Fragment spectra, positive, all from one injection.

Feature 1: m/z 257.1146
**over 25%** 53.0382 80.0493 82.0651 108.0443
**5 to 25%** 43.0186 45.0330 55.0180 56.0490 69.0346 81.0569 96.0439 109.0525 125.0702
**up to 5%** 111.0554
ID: Ion formula C11H17N2O5+; adduct and structure open. Estimated probability 1.00. Eluted at 9.3 min.
Peak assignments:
- 43.0186: C2H3O+
- 45.0330: C2H5O+
- 53.0382: C4H5+
- 55.0180: C3H3O+
- 56.0490: C3H6N+
- 80.0493: C5H6N+
- 82.0651: C5H8N+
- 96.0439: C5H6NO+
- 108.0443: C6H6NO+
- 109.0525: C6H7NO+•
- 111.0554: C5H7N2O+
- 125.0702: C6H9N2O+
Chance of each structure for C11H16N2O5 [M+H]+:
- 1-(beta-Ribofuranosyl)-1,4-dihydronicotinamide, NC(=O)C1=CN(C2OC(CO)C(O)C2O)C=CC1: 48%
- other: 52%

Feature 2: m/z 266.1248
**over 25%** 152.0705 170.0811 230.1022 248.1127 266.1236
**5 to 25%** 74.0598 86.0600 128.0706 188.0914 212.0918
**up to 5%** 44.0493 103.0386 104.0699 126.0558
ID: C10H20NO7+; most likely C10H19NO7 as [M+H]+. No structure assigned. Estimated probability 0.99. Eluted at 9.4 min.
Peak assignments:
- 74.0598: C3H8NO+
- 86.0600: C4H8NO+
- 128.0706: C6H10NO2+
- 152.0705: C8H10NO2+
- 170.0811: C8H12NO3+ (loss of C2H8O4)
- 188.0914: C8H14NO4+ (loss of C2H6O3)
- 212.0918: C10H14NO4+ (loss of 3 H2O)
- 230.1022: C10H16NO5+ (loss of 2 H2O)
- 248.1127: C10H18NO6+ (loss of H2O)
- 266.1236: C10H20NO7+ (precursor)

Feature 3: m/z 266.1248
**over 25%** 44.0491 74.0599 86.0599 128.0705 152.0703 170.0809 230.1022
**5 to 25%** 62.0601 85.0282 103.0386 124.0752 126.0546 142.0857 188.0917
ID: Ion formula C10H20NO7+; adduct and structure open. Estimated probability 1.00. Eluted at 9.4 min.
Peak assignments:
- 44.0491: C2H6N+
- 62.0601: C2H8NO+
- 74.0599: C3H8NO+
- 85.0282: C4H5O2+
- 86.0599: C4H8NO+
- 103.0386: C4H7O3+
- 124.0752: C7H10NO+
- 126.0546: C6H8NO2+
- 128.0705: C6H10NO2+
- 142.0857: C7H12NO2+
- 152.0703: C8H10NO2+
- 170.0809: C8H12NO3+ (loss of C2H8O4)
- 188.0917: C8H14NO4+ (loss of C2H6O3)
- 230.1022: C10H16NO5+ (loss of 2 H2O)

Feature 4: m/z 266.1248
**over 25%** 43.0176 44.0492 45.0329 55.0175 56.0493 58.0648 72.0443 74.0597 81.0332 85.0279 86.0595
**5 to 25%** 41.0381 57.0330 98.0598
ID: Ion formula C10H20NO7+; adduct and structure open. Estimated probability 0.97. Eluted at 9.4 min.
Peak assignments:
- 41.0381: C3H5+
- 43.0176: C2H3O+
- 44.0492: C2H6N+
- 45.0329: C2H5O+
- 55.0175: C3H3O+
- 56.0493: C3H6N+
- 57.0330: C3H5O+
- 58.0648: C3H8N+
- 72.0443: C3H6NO+
- 74.0597: C3H8NO+
- 81.0332: C5H5O+
- 85.0279: C4H5O2+
- 86.0595: C4H8NO+
- 98.0598: C5H8NO+

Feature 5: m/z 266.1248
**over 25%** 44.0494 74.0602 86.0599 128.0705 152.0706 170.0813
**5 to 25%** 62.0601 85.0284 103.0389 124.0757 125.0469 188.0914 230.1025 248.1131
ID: Ion formula C10H20NO7+; adduct and structure open. Estimated probability 1.00. Eluted at 9.4 min.
Peak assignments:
- 44.0494: C2H6N+
- 62.0601: C2H8NO+
- 74.0602: C3H8NO+
- 85.0284: C4H5O2+
- 86.0599: C4H8NO+
- 103.0389: C4H7O3+
- 124.0757: C7H10NO+
- 125.0469: C6H7NO2+•
- 128.0705: C6H10NO2+
- 152.0706: C8H10NO2+
- 170.0813: C8H12NO3+ (loss of C2H8O4)
- 188.0914: C8H14NO4+ (loss of C2H6O3)
- 230.1025: C10H16NO5+ (loss of 2 H2O)
- 248.1131: C10H18NO6+ (loss of H2O)

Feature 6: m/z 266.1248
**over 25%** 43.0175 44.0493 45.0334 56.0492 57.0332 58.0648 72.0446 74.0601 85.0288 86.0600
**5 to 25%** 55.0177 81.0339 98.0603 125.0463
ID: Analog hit: Miglitol | OCCN1CC(O)C(O)C(O)C1CO | [M+H]+ | delta +58.0055 | +C2H2O2. Formula C10H19NO7, [M+H]+. The scaffold is a hypothesis. Eluted at 9.4 min.
Peak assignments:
- 43.0175: C2H3O+
- 44.0493: C2H6N+
- 45.0334: C2H5O+
- 55.0177: C3H3O+
- 56.0492: C3H6N+
- 57.0332: C3H5O+
- 58.0648: C3H8N+
- 72.0446: C3H6NO+
- 74.0601: C3H8NO+
- 86.0600: C4H8NO+
- 98.0603: C5H8NO+

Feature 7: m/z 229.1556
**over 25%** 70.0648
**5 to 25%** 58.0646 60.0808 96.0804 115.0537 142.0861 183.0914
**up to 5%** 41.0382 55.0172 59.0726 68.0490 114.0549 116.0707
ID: Ion formula C11H21N2O3+; adduct and structure open. Likely class: Carboxylic acids and derivatives. Estimated probability 0.99. Eluted at 9.5 min.
Peak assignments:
- 58.0646: C3H8N+
- 60.0808: C3H10N+
- 68.0490: C4H6N+
- 70.0648: C4H8N+
- 96.0804: C6H10N+
- 114.0549: C5H8NO2+
- 115.0537: C9H7+
- 142.0861: C7H12NO2+ (loss of C4H9NO)
Chance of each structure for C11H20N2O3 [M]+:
- Tmap, CC(C(=O)N1CCCC1C(=O)[O-])[N+](C)(C)C: 30%
- other: 70%

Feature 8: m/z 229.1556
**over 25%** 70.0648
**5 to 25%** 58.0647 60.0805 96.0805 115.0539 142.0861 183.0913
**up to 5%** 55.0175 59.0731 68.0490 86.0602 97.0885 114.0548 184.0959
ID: Ion formula C11H21N2O3+; adduct and structure open. Likely class: Carboxylic acids and derivatives. Estimated probability 0.99. Eluted at 9.6 min.
Peak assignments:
- 55.0175: C3H3O+
- 58.0647: C3H8N+
- 60.0805: C3H10N+
- 70.0648: C4H8N+
- 96.0805: C6H10N+
- 115.0539: C9H7+
- 142.0861: C7H12NO2+ (loss of C4H9NO)
Chance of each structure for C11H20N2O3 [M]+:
- Tmap, CC(C(=O)N1CCCC1C(=O)[O-])[N+](C)(C)C: 30%
- other: 70%

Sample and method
Sample origin: Mus musculus
Acquired on: Agilent 6545 series quadrupole
Material: feces
Strain: C57BL/6
Mouse group: B
Time: day 9
Project: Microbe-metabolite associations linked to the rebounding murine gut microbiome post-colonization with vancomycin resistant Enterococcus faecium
